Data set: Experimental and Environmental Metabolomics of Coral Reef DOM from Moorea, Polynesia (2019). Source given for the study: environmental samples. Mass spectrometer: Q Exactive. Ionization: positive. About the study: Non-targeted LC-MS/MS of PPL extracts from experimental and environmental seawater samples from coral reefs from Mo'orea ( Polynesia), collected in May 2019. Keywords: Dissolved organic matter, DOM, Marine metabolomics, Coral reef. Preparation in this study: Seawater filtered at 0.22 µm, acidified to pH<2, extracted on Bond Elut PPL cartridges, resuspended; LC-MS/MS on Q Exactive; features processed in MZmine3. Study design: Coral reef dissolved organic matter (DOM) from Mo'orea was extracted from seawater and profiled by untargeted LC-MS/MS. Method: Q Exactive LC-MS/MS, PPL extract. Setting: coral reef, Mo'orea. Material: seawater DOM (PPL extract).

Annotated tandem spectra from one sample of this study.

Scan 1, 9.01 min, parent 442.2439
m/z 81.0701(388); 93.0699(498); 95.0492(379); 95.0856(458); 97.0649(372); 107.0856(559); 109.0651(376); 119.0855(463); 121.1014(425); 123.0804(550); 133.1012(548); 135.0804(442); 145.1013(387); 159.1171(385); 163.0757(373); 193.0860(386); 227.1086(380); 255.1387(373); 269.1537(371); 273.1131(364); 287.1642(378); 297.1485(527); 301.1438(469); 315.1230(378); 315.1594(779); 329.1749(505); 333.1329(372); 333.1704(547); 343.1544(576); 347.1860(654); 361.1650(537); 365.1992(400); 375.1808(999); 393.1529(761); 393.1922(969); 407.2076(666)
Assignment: C22H36NO8+; most likely C22H32O8 as [M+NH4]+. No structure assigned.
Annotated peaks: m/z 407.2076 C22H31O7+ (H2O + NH3 lost) | m/z 393.1922 C21H29O7+ (CH7NO lost) | m/z 375.1808 C21H27O6+ (CH9NO2 lost) | m/z 361.1650 C20H25O6+ (C2H11NO2 lost) | m/z 347.1860 C20H27O5+ (C2H9NO3 lost) | m/z 343.1544 C20H23O5+ (C2H13NO3 lost) | m/z 333.1704 C19H25O5+ | m/z 329.1749 C20H25O4+ | m/z 315.1594 C19H23O4+ | m/z 297.1485 C19H21O3+ | m/z 193.0860 C11H13O3+ | m/z 163.0757 C10H11O2+ | m/z 159.1171 C12H15+ | m/z 145.1013 C11H13+ | m/z 135.0804 C9H11O+ | m/z 133.1012 C10H13+ | m/z 123.0804 C8H11O+ | m/z 121.1014 C9H13+ | m/z 119.0855 C9H11+ | m/z 109.0651 C7H9O+ | m/z 107.0856 C8H11+ | m/z 97.0649 C6H9O+ | m/z 95.0856 C7H11+ | m/z 95.0492 C6H7O+ | m/z 93.0699 C7H9+ | m/z 81.0701 C6H9+

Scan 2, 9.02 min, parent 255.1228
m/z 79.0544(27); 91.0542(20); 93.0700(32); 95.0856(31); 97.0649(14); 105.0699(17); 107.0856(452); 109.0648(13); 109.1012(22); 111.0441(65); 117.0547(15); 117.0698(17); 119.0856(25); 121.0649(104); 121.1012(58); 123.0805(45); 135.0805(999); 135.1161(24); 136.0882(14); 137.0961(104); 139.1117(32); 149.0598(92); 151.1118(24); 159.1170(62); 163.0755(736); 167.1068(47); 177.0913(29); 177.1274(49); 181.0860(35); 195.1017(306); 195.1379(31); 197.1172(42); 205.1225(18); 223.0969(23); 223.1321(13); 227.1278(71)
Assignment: Ion formula C13H19O5+; adduct and structure open.
Annotated peaks: m/z 227.1278 C12H19O4+ (CO lost) | m/z 197.1172 C11H17O3+ (C2H2O2 lost) | m/z 195.1017 C11H15O3+ (C2H4O2 lost) | m/z 177.1274 C12H17O+ (CH2O4 lost) | m/z 167.1068 C10H15O2+ (C3H4O3 lost) | m/z 163.0755 C10H11O2+ (C3H8O3 lost) | m/z 159.1170 C12H15+ (CH4O5 lost) | m/z 149.0598 C9H9O2+ | m/z 137.0961 C9H13O+ | m/z 135.0805 C9H11O+ | m/z 123.0805 C8H11O+ | m/z 121.1012 C9H13+ | m/z 121.0649 C8H9O+ | m/z 111.0441 C6H7O2+ | m/z 107.0856 C8H11+

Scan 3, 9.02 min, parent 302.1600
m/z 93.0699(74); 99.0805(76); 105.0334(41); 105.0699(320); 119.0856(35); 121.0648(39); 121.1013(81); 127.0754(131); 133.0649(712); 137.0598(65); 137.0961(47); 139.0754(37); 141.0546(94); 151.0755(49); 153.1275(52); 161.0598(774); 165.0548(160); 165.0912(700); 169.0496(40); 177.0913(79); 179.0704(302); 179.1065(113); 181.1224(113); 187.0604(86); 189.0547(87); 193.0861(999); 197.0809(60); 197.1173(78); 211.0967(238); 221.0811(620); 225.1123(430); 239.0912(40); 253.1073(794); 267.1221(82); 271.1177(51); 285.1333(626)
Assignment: C14H24NO6+; most likely C14H20O6 as [M+NH4]+. No structure assigned.
Chance of each structure for C14H20O6 [M+NH4]+: trimethyl (2S,3S)-bicyclo[2.2.2]octane-1,2,3-tricarboxylate, COC(=O)C1C2CCC(C(=O)OC)(CC2)C1C(=O)OC: 13% | something else: 87%
Annotated peaks: m/z 285.1333 C14H21O6+ (NH3 lost) | m/z 271.1177 C13H19O6+ (CH5N lost) | m/z 267.1221 C14H19O5+ (H2O + NH3 lost) | m/z 253.1073 C13H17O5+ (CH7NO lost) | m/z 239.0912 C12H15O5+ (C2H9NO lost) | m/z 225.1123 C12H17O4+ (C2H7NO2 lost) | m/z 221.0811 C12H13O4+ (C2H11NO2 lost) | m/z 211.0967 C11H15O4+ (C3H9NO2 lost) | m/z 197.1173 C11H17O3+ | m/z 197.0809 C10H13O4+ | m/z 193.0861 C11H13O3+ | m/z 189.0547 C11H9O3+ | m/z 187.0604 C8H11O5+ | m/z 181.1224 C11H17O2+ | m/z 179.1065 C11H15O2+ | m/z 177.0913 C11H13O2+ | m/z 169.0496 C8H9O4+ | m/z 165.0912 C10H13O2+ | m/z 165.0548 C9H9O3+ | m/z 161.0598 C10H9O2+ | m/z 153.1275 C10H17O+ | m/z 151.0755 C9H11O2+ | m/z 141.0546 C7H9O3+ | m/z 137.0961 C9H13O+ | m/z 137.0598 C8H9O2+ | m/z 133.0649 C9H9O+ | m/z 127.0754 C7H11O2+ | m/z 121.1013 C9H13+ | m/z 105.0699 C8H9+ | m/z 105.0334 C7H5O+ | m/z 99.0805 C6H11O+ | m/z 93.0699 C7H9+

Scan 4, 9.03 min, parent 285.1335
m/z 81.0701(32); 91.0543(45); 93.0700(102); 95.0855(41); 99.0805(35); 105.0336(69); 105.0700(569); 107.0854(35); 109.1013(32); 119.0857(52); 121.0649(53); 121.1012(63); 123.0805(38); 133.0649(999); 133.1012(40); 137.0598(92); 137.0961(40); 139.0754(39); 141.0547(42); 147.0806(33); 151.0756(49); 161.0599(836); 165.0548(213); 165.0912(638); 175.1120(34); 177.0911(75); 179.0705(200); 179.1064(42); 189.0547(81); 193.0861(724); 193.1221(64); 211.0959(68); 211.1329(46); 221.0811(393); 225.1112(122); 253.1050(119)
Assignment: C14H21O6+; most likely C14H20O6 as [M+H]+. No structure assigned.
Annotated peaks: m/z 221.0811 C12H13O4+ (C2H8O2 lost) | m/z 211.1329 C12H19O3+ (C2H2O3 lost) | m/z 211.0959 C11H15O4+ (C3H6O2 lost) | m/z 193.1221 C12H17O2+ (C2H4O4 lost) | m/z 193.0861 C11H13O3+ (C3H8O3 lost) | m/z 189.0547 C11H9O3+ (C3H12O3 lost) | m/z 179.1064 C11H15O2+ | m/z 179.0705 C10H11O3+ | m/z 177.0911 C11H13O2+ | m/z 165.0912 C10H13O2+ | m/z 165.0548 C9H9O3+ | m/z 151.0756 C9H11O2+ | m/z 141.0547 C7H9O3+ | m/z 137.0598 C8H9O2+ | m/z 133.1012 C10H13+ | m/z 133.0649 C9H9O+ | m/z 121.1012 C9H13+ | m/z 121.0649 C8H9O+ | m/z 119.0857 C9H11+ | m/z 105.0700 C8H9+ | m/z 105.0336 C7H5O+ | m/z 95.0855 C7H11+ | m/z 93.0700 C7H9+ | m/z 91.0543 C7H7+

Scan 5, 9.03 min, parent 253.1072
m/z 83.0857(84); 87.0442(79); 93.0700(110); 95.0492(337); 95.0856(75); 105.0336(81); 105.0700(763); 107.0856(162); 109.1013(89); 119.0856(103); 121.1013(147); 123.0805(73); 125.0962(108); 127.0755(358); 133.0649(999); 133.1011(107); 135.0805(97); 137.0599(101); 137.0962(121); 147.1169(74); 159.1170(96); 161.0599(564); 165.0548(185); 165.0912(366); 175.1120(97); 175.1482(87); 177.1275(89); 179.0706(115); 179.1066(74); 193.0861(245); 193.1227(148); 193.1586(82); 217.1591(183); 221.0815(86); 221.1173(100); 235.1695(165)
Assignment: Ion formula C13H17O5+; adduct and structure open.
Annotated peaks: m/z 221.0815 C12H13O4+ (CH4O lost) | m/z 193.0861 C11H13O3+ (C2H4O2 lost) | m/z 179.1066 C11H15O2+ (C2H2O3 lost) | m/z 179.0706 C10H11O3+ (C3H6O2 lost) | m/z 175.1120 C12H15O+ (CH2O4 lost) | m/z 165.0912 C10H13O2+ (C3H4O3 lost) | m/z 165.0548 C9H9O3+ (C4H8O2 lost) | m/z 161.0599 C10H9O2+ (C3H8O3 lost) | m/z 147.1169 C11H15+ | m/z 137.0962 C9H13O+ | m/z 137.0599 C8H9O2+ | m/z 135.0805 C9H11O+ | m/z 133.1011 C10H13+ | m/z 133.0649 C9H9O+ | m/z 127.0755 C7H11O2+ | m/z 125.0962 C8H13O+ | m/z 123.0805 C8H11O+ | m/z 121.1013 C9H13+ | m/z 119.0856 C9H11+ | m/z 109.1013 C8H13+ | m/z 107.0856 C8H11+ | m/z 105.0700 C8H9+ | m/z 105.0336 C7H5O+ | m/z 95.0856 C7H11+ | m/z 95.0492 C6H7O+ | m/z 93.0700 C7H9+ | m/z 87.0442 C4H7O2+ | m/z 83.0857 C6H11+

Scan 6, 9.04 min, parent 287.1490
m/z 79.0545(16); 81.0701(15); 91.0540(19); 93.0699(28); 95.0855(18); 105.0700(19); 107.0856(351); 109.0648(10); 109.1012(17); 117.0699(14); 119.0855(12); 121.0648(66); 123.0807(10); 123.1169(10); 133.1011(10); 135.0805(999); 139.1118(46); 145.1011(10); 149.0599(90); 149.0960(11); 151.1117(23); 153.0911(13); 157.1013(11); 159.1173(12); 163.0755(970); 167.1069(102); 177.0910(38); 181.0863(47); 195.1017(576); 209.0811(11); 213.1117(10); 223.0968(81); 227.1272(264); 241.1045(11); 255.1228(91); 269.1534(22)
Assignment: C14H23O6+; most likely C14H22O6 as [M+H]+. No structure assigned.
Annotated peaks: m/z 255.1228 C13H19O5+ (CH4O lost) | m/z 227.1272 C12H19O4+ (C2H4O2 lost) | m/z 223.0968 C12H15O4+ (C2H8O2 lost) | m/z 195.1017 C11H15O3+ (C3H8O3 lost) | m/z 181.0863 C10H13O3+ | m/z 167.1069 C10H15O2+ | m/z 149.0599 C9H9O2+ | m/z 139.1118 C9H15O+ | m/z 135.0805 C9H11O+ | m/z 121.0648 C8H9O+ | m/z 107.0856 C8H11+

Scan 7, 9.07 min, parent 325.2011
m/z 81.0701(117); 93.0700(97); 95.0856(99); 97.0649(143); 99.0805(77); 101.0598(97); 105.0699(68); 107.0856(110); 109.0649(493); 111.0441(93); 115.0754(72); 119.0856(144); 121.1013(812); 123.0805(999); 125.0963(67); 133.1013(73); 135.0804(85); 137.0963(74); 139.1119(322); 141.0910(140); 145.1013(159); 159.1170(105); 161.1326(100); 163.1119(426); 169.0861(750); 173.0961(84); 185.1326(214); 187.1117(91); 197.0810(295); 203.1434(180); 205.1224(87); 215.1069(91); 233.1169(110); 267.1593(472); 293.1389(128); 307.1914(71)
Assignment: Ion formula C18H29O5+; adduct and structure open.
Annotated peaks: m/z 307.1914 C18H27O4+ (H2O lost) | m/z 267.1593 C15H23O4+ (C3H6O lost) | m/z 205.1224 C13H17O2+ | m/z 203.1434 C14H19O+ | m/z 197.0810 C10H13O4+ | m/z 173.0961 C12H13O+ | m/z 169.0861 C9H13O3+ | m/z 163.1119 C11H15O+ | m/z 161.1326 C12H17+ | m/z 159.1170 C12H15+ | m/z 145.1013 C11H13+ | m/z 141.0910 C8H13O2+ | m/z 139.1119 C9H15O+ | m/z 137.0963 C9H13O+ | m/z 135.0804 C9H11O+ | m/z 133.1013 C10H13+ | m/z 125.0963 C8H13O+ | m/z 123.0805 C8H11O+ | m/z 121.1013 C9H13+ | m/z 119.0856 C9H11+ | m/z 115.0754 C6H11O2+ | m/z 111.0441 C6H7O2+ | m/z 109.0649 C7H9O+ | m/z 107.0856 C8H11+ | m/z 105.0699 C8H9+ | m/z 101.0598 C5H9O2+ | m/z 99.0805 C6H11O+ | m/z 97.0649 C6H9O+ | m/z 95.0856 C7H11+ | m/z 93.0700 C7H9+ | m/z 81.0701 C6H9+

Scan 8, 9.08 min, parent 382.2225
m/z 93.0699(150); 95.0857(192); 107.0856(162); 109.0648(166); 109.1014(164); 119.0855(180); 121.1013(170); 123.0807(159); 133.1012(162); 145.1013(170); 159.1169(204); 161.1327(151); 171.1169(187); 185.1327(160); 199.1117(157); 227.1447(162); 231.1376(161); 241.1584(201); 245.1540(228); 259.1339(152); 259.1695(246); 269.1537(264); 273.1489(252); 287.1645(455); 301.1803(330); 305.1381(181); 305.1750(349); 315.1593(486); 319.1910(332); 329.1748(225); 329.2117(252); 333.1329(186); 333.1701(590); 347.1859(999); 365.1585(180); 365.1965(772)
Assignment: C20H32NO6+; most likely C20H28O6 as [M+NH4]+. No structure assigned.
Annotated peaks: m/z 365.1965 C20H29O6+ (NH3 lost) | m/z 347.1859 C20H27O5+ (H2O + NH3 lost) | m/z 333.1701 C19H25O5+ (CH7NO lost) | m/z 329.1748 C20H25O4+ (2 H2O + NH3 lost) | m/z 319.1910 C19H27O4+ (CH5NO2 lost) | m/z 315.1593 C19H23O4+ (CH9NO2 lost) | m/z 305.1750 C18H25O4+ (C2H7NO2 lost) | m/z 305.1381 C17H21O5+ (C3H11NO lost) | m/z 301.1803 C19H25O3+ (CH7NO3 lost) | m/z 287.1645 C18H23O3+ (C2H9NO3 lost) | m/z 273.1489 C17H21O3+ | m/z 269.1537 C18H21O2+ | m/z 259.1695 C17H23O2+ | m/z 245.1540 C16H21O2+ | m/z 241.1584 C17H21O+ | m/z 231.1376 C15H19O2+ | m/z 199.1117 C14H15O+ | m/z 185.1327 C14H17+ | m/z 171.1169 C13H15+ | m/z 161.1327 C12H17+ | m/z 159.1169 C12H15+ | m/z 145.1013 C11H13+ | m/z 133.1012 C10H13+ | m/z 123.0807 C8H11O+ | m/z 121.1013 C9H13+ | m/z 119.0855 C9H11+ | m/z 109.1014 C8H13+ | m/z 109.0648 C7H9O+ | m/z 107.0856 C8H11+ | m/z 95.0857 C7H11+ | m/z 93.0699 C7H9+

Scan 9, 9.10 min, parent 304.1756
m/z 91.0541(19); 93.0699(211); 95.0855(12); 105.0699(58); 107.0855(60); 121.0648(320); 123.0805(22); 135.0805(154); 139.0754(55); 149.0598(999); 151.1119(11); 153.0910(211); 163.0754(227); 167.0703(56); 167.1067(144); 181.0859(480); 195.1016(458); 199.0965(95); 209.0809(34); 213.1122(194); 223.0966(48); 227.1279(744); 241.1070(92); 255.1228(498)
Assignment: C14H26NO6+; most likely C14H22O6 as [M+NH4]+. No structure assigned.
Annotated peaks: m/z 255.1228 C13H19O5+ (CH7NO lost) | m/z 241.1070 C12H17O5+ (C2H9NO lost) | m/z 227.1279 C12H19O4+ (C2H7NO2 lost) | m/z 223.0966 C12H15O4+ (C2H11NO2 lost) | m/z 213.1122 C11H17O4+ (C3H9NO2 lost) | m/z 199.0965 C10H15O4+ | m/z 195.1016 C11H15O3+ | m/z 167.1067 C10H15O2+ | m/z 167.0703 C9H11O3+ | m/z 163.0754 C10H11O2+ | m/z 153.0910 C9H13O2+ | m/z 149.0598 C9H9O2+ | m/z 139.0754 C8H11O2+ | m/z 135.0805 C9H11O+ | m/z 121.0648 C8H9O+ | m/z 107.0855 C8H11+ | m/z 105.0699 C8H9+ | m/z 93.0699 C7H9+

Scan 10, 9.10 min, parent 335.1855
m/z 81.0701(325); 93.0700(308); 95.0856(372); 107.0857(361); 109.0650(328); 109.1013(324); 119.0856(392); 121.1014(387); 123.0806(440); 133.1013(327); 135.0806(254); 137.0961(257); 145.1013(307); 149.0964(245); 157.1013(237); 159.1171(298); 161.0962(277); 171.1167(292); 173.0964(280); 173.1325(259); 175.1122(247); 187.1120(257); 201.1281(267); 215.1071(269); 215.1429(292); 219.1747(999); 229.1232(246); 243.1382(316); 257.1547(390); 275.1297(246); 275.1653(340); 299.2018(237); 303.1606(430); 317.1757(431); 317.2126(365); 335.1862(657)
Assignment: Ion formula C19H27O5+; adduct and structure open.
Annotated peaks: m/z 335.1862 precursor | m/z 317.1757 C19H25O4+ (H2O lost) | m/z 275.1653 C17H23O3+ (C2H4O2 lost) | m/z 257.1547 C17H21O2+ (C2H6O3 lost) | m/z 243.1382 C16H19O2+ (C3H8O3 lost) | m/z 229.1232 C15H17O2+ | m/z 219.1747 C15H23O+ | m/z 215.1429 C15H19O+ | m/z 215.1071 C14H15O2+ | m/z 201.1281 C14H17O+ | m/z 187.1120 C13H15O+ | m/z 175.1122 C12H15O+ | m/z 173.1325 C13H17+ | m/z 173.0964 C12H13O+ | m/z 171.1167 C13H15+ | m/z 161.0962 C11H13O+ | m/z 159.1171 C12H15+ | m/z 157.1013 C12H13+ | m/z 149.0964 C10H13O+ | m/z 145.1013 C11H13+ | m/z 137.0961 C9H13O+ | m/z 135.0806 C9H11O+ | m/z 133.1013 C10H13+ | m/z 123.0806 C8H11O+ | m/z 121.1014 C9H13+ | m/z 119.0856 C9H11+ | m/z 109.1013 C8H13+ | m/z 109.0650 C7H9O+ | m/z 107.0857 C8H11+ | m/z 95.0856 C7H11+ | m/z 93.0700 C7H9+ | m/z 81.0701 C6H9+

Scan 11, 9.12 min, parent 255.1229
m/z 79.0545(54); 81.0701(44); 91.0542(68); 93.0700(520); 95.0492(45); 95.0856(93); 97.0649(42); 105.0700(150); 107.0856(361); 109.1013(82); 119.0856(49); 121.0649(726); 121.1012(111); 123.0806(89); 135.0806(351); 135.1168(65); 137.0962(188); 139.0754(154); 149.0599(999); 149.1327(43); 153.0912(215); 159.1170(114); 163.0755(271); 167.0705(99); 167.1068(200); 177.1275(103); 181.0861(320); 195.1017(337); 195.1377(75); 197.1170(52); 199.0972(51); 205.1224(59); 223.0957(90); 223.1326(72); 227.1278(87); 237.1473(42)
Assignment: Ion formula C13H19O5+; adduct and structure open.
Annotated peaks: m/z 227.1278 C12H19O4+ (CO lost) | m/z 199.0972 C10H15O4+ (C3H4O lost) | m/z 197.1170 C11H17O3+ (C2H2O2 lost) | m/z 195.1017 C11H15O3+ (C2H4O2 lost) | m/z 181.0861 C10H13O3+ (C3H6O2 lost) | m/z 177.1275 C12H17O+ (CH2O4 lost) | m/z 167.1068 C10H15O2+ (C3H4O3 lost) | m/z 167.0705 C9H11O3+ (C4H8O2 lost) | m/z 163.0755 C10H11O2+ (C3H8O3 lost) | m/z 159.1170 C12H15+ (CH4O5 lost) | m/z 153.0912 C9H13O2+ | m/z 149.1327 C11H17+ | m/z 149.0599 C9H9O2+ | m/z 139.0754 C8H11O2+ | m/z 137.0962 C9H13O+ | m/z 135.1168 C10H15+ | m/z 135.0806 C9H11O+ | m/z 123.0806 C8H11O+ | m/z 121.1012 C9H13+ | m/z 121.0649 C8H9O+ | m/z 119.0856 C9H11+ | m/z 109.1013 C8H13+ | m/z 107.0856 C8H11+ | m/z 105.0700 C8H9+ | m/z 97.0649 C6H9O+ | m/z 95.0856 C7H11+ | m/z 95.0492 C6H7O+ | m/z 93.0700 C7H9+ | m/z 91.0542 C7H7+ | m/z 81.0701 C6H9+ | m/z 79.0545 C6H7+

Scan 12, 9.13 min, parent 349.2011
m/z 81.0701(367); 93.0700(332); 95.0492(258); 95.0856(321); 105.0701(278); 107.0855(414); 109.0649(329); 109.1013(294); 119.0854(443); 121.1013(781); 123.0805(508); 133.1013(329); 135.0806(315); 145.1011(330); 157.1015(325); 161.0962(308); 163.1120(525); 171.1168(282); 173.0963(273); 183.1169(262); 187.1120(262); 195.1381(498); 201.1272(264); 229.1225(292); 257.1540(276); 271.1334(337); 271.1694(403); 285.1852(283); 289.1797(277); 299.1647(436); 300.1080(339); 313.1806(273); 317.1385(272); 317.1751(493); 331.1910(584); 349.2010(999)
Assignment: Ion formula C20H29O5+; adduct and structure open.
Annotated peaks: m/z 349.2010 precursor | m/z 331.1910 C20H27O4+ (H2O lost) | m/z 317.1751 C19H25O4+ (CH4O lost) | m/z 313.1806 C20H25O3+ (2 H2O lost) | m/z 299.1647 C19H23O3+ (CH6O2 lost) | m/z 289.1797 C18H25O3+ (C2H4O2 lost) | m/z 285.1852 C19H25O2+ (CH2O2 + H2O lost) | m/z 271.1694 C18H23O2+ (C2H6O3 lost) | m/z 271.1334 C17H19O3+ (C3H10O2 lost) | m/z 257.1540 C17H21O2+ (C3H8O3 lost) | m/z 229.1225 C15H17O2+ | m/z 201.1272 C14H17O+ | m/z 195.1381 C12H19O2+ | m/z 187.1120 C13H15O+ | m/z 183.1169 C14H15+ | m/z 173.0963 C12H13O+ | m/z 171.1168 C13H15+ | m/z 163.1120 C11H15O+ | m/z 161.0962 C11H13O+ | m/z 157.1015 C12H13+ | m/z 145.1011 C11H13+ | m/z 135.0806 C9H11O+ | m/z 133.1013 C10H13+ | m/z 123.0805 C8H11O+ | m/z 121.1013 C9H13+ | m/z 119.0854 C9H11+ | m/z 109.1013 C8H13+ | m/z 109.0649 C7H9O+ | m/z 107.0855 C8H11+ | m/z 105.0701 C8H9+ | m/z 95.0856 C7H11+ | m/z 95.0492 C6H7O+ | m/z 93.0700 C7H9+ | m/z 81.0701 C6H9+

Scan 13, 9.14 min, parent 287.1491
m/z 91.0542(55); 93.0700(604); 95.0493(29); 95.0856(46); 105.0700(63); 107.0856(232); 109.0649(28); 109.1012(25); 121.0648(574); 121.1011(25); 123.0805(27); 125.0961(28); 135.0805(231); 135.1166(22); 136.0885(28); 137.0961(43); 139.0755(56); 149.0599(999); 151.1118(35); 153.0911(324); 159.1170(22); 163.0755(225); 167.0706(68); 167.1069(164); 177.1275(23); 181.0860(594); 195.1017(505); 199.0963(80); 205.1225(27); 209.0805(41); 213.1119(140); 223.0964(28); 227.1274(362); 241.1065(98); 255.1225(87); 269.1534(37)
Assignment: C14H23O6+; most likely C14H22O6 as [M+H]+. No structure assigned.
Annotated peaks: m/z 255.1225 C13H19O5+ (CH4O lost) | m/z 241.1065 C12H17O5+ (C2H6O lost) | m/z 227.1274 C12H19O4+ (C2H4O2 lost) | m/z 213.1119 C11H17O4+ (C3H6O2 lost) | m/z 209.0805 C11H13O4+ (C3H10O2 lost) | m/z 199.0963 C10H15O4+ (C4H8O2 lost) | m/z 195.1017 C11H15O3+ (C3H8O3 lost) | m/z 181.0860 C10H13O3+ | m/z 167.1069 C10H15O2+ | m/z 167.0706 C9H11O3+ | m/z 153.0911 C9H13O2+ | m/z 149.0599 C9H9O2+ | m/z 139.0755 C8H11O2+ | m/z 137.0961 C9H13O+ | m/z 135.0805 C9H11O+ | m/z 121.0648 C8H9O+ | m/z 107.0856 C8H11+ | m/z 105.0700 C8H9+ | m/z 95.0856 C7H11+ | m/z 93.0700 C7H9+ | m/z 91.0542 C7H7+

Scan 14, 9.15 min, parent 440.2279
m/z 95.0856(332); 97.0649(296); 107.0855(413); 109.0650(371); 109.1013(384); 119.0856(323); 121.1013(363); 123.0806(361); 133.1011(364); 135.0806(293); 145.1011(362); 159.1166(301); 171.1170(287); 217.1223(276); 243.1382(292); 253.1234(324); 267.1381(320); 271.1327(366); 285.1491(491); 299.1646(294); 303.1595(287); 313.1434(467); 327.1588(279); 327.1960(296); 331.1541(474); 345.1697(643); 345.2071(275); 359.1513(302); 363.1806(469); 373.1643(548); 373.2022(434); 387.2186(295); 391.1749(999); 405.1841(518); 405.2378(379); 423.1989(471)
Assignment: C22H34NO8+; most likely C22H30O8 as [M+NH4]+. No structure assigned.
Annotated peaks: m/z 391.1749 C21H27O7+ (CH7NO lost) | m/z 373.1643 C21H25O6+ (CH9NO2 lost) | m/z 363.1806 C20H27O6+ (C2H7NO2 lost) | m/z 345.2071 C21H29O4+ (CH5NO4 lost) | m/z 345.1697 C20H25O5+ (C2H9NO3 lost) | m/z 331.1541 C19H23O5+ | m/z 327.1960 C21H27O3+ | m/z 327.1588 C20H23O4+ | m/z 313.1434 C19H21O4+ | m/z 303.1595 C18H23O4+ | m/z 299.1646 C19H23O3+ | m/z 243.1382 C16H19O2+ | m/z 217.1223 C14H17O2+ | m/z 171.1170 C13H15+ | m/z 159.1166 C12H15+ | m/z 145.1011 C11H13+ | m/z 135.0806 C9H11O+ | m/z 133.1011 C10H13+ | m/z 123.0806 C8H11O+ | m/z 121.1013 C9H13+ | m/z 119.0856 C9H11+ | m/z 109.1013 C8H13+ | m/z 109.0650 C7H9O+ | m/z 107.0855 C8H11+ | m/z 97.0649 C6H9O+ | m/z 95.0856 C7H11+

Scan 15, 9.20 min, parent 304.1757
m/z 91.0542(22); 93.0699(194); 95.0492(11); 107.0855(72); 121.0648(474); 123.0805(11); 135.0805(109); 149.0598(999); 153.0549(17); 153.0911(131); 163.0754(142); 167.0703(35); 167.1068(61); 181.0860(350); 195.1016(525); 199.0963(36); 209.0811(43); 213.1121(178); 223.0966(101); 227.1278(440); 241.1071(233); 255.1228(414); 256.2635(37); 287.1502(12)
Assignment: C14H26NO6+; most likely C14H22O6 as [M+NH4]+. No structure assigned.
Annotated peaks: m/z 255.1228 C13H19O5+ (CH7NO lost) | m/z 241.1071 C12H17O5+ (C2H9NO lost) | m/z 227.1278 C12H19O4+ (C2H7NO2 lost) | m/z 223.0966 C12H15O4+ (C2H11NO2 lost) | m/z 213.1121 C11H17O4+ (C3H9NO2 lost) | m/z 209.0811 C11H13O4+ (C3H13NO2 lost) | m/z 195.1016 C11H15O3+ | m/z 167.1068 C10H15O2+ | m/z 163.0754 C10H11O2+ | m/z 153.0911 C9H13O2+ | m/z 149.0598 C9H9O2+ | m/z 135.0805 C9H11O+ | m/z 121.0648 C8H9O+ | m/z 107.0855 C8H11+ | m/z 93.0699 C7H9+

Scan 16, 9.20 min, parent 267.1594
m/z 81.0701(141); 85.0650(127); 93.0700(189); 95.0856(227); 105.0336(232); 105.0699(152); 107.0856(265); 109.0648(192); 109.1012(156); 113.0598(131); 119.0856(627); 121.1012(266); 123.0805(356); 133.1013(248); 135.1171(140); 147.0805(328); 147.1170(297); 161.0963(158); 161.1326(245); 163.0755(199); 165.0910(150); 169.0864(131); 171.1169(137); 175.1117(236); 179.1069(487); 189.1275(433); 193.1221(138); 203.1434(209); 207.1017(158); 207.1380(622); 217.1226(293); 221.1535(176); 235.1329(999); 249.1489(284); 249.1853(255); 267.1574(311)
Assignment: Ion formula C15H23O4+; adduct and structure open.
Annotated peaks: m/z 267.1574 precursor | m/z 249.1489 C15H21O3+ (H2O lost) | m/z 235.1329 C14H19O3+ (CH4O lost) | m/z 221.1535 C14H21O2+ (CH2O2 lost) | m/z 217.1226 C14H17O2+ (CH6O2 lost) | m/z 207.1380 C13H19O2+ (C2H4O2 lost) | m/z 207.1017 C12H15O3+ (C3H8O lost) | m/z 203.1434 C14H19O+ (CH2O2 + H2O lost) | m/z 193.1221 C12H17O2+ (C3H6O2 lost) | m/z 189.1275 C13H17O+ (C2H6O3 lost) | m/z 179.1069 C11H15O2+ (C4H8O2 lost) | m/z 175.1117 C12H15O+ (C3H8O3 lost) | m/z 171.1169 C13H15+ (C2H8O4 lost) | m/z 169.0864 C9H13O3+ (C6H10O lost) | m/z 165.0910 C10H13O2+ | m/z 163.0755 C10H11O2+ | m/z 161.1326 C12H17+ | m/z 161.0963 C11H13O+ | m/z 147.1170 C11H15+ | m/z 147.0805 C10H11O+ | m/z 135.1171 C10H15+ | m/z 133.1013 C10H13+ | m/z 123.0805 C8H11O+ | m/z 121.1012 C9H13+ | m/z 119.0856 C9H11+ | m/z 113.0598 C6H9O2+ | m/z 109.1012 C8H13+ | m/z 109.0648 C7H9O+ | m/z 107.0856 C8H11+ | m/z 105.0699 C8H9+ | m/z 105.0336 C7H5O+ | m/z 95.0856 C7H11+ | m/z 93.0700 C7H9+ | m/z 85.0650 C5H9O+ | m/z 81.0701 C6H9+

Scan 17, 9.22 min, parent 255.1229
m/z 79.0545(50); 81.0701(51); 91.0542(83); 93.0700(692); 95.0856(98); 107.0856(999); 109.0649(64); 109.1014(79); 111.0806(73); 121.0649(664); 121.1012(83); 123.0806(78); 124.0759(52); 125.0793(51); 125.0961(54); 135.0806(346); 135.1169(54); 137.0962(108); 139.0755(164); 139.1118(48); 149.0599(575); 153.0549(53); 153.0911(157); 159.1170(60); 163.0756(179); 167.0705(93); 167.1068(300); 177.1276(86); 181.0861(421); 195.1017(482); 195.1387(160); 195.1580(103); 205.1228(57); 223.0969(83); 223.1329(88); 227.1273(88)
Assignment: Ion formula C13H19O5+; adduct and structure open.
Annotated peaks: m/z 227.1273 C12H19O4+ (CO lost) | m/z 223.0969 C12H15O4+ (CH4O lost) | m/z 195.1017 C11H15O3+ (C2H4O2 lost) | m/z 181.0861 C10H13O3+ (C3H6O2 lost) | m/z 177.1276 C12H17O+ (CH2O4 lost) | m/z 167.1068 C10H15O2+ (C3H4O3 lost) | m/z 167.0705 C9H11O3+ (C4H8O2 lost) | m/z 163.0756 C10H11O2+ (C3H8O3 lost) | m/z 159.1170 C12H15+ (CH4O5 lost) | m/z 153.0911 C9H13O2+ | m/z 153.0549 C8H9O3+ | m/z 149.0599 C9H9O2+ | m/z 139.1118 C9H15O+ | m/z 139.0755 C8H11O2+ | m/z 137.0962 C9H13O+ | m/z 135.1169 C10H15+ | m/z 135.0806 C9H11O+ | m/z 125.0961 C8H13O+ | m/z 123.0806 C8H11O+ | m/z 121.1012 C9H13+ | m/z 121.0649 C8H9O+ | m/z 111.0806 C7H11O+ | m/z 109.1014 C8H13+ | m/z 109.0649 C7H9O+ | m/z 107.0856 C8H11+ | m/z 95.0856 C7H11+ | m/z 93.0700 C7H9+ | m/z 91.0542 C7H7+ | m/z 81.0701 C6H9+ | m/z 79.0545 C6H7+

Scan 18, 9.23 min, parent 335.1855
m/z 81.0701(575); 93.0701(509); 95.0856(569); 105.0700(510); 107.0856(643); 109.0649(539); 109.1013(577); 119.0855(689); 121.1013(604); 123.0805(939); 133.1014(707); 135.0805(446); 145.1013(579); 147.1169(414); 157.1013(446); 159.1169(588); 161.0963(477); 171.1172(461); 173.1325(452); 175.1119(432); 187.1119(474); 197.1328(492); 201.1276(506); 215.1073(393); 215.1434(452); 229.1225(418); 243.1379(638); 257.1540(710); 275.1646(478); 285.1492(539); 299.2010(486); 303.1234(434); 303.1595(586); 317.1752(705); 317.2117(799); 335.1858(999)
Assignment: Ion formula C19H27O5+; adduct and structure open.
Annotated peaks: m/z 335.1858 precursor | m/z 317.1752 C19H25O4+ (H2O lost) | m/z 303.1595 C18H23O4+ (CH4O lost) | m/z 285.1492 C18H21O3+ (CH6O2 lost) | m/z 275.1646 C17H23O3+ (C2H4O2 lost) | m/z 257.1540 C17H21O2+ (C2H6O3 lost) | m/z 243.1379 C16H19O2+ (C3H8O3 lost) | m/z 229.1225 C15H17O2+ | m/z 215.1434 C15H19O+ | m/z 215.1073 C14H15O2+ | m/z 201.1276 C14H17O+ | m/z 197.1328 C15H17+ | m/z 187.1119 C13H15O+ | m/z 175.1119 C12H15O+ | m/z 173.1325 C13H17+ | m/z 171.1172 C13H15+ | m/z 161.0963 C11H13O+ | m/z 159.1169 C12H15+ | m/z 157.1013 C12H13+ | m/z 147.1169 C11H15+ | m/z 145.1013 C11H13+ | m/z 135.0805 C9H11O+ | m/z 133.1014 C10H13+ | m/z 123.0805 C8H11O+ | m/z 121.1013 C9H13+ | m/z 119.0855 C9H11+ | m/z 109.1013 C8H13+ | m/z 109.0649 C7H9O+ | m/z 107.0856 C8H11+ | m/z 105.0700 C8H9+ | m/z 95.0856 C7H11+ | m/z 93.0701 C7H9+ | m/z 81.0701 C6H9+
